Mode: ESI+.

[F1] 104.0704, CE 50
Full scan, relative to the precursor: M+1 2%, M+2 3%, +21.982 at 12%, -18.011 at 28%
42.9303 (17) / 45.0334 (21) "C2H5O+ (C2H5NO lost)" / 56.0494 (100) "C3H6N+ (CH4O2 lost)" / 58.0651 (28) "C3H8N+ (CH2O2 lost)" / 61.0106 (85) / 97.9368 (18)
Result: C4H10NO2+; most likely C4H9NO2 as [M+H]+. No structure assigned. tR 717 s.
Ranked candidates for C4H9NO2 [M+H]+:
- 2-aminobutyric acid, CCC(N)C(=O)O 10%
- Dimethylglycine, CN(C)CC(=O)O 5%
- N-Methyl-alanine, CNC(C)C(=O)O 5%
- 4-hydroxymorpholine, ON1CCOCC1 3%
- other 77%

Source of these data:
Acquired on: Thermo Orbitrap Exploris 240
Run type: blank
This injection: material: Bacterial cells
Project: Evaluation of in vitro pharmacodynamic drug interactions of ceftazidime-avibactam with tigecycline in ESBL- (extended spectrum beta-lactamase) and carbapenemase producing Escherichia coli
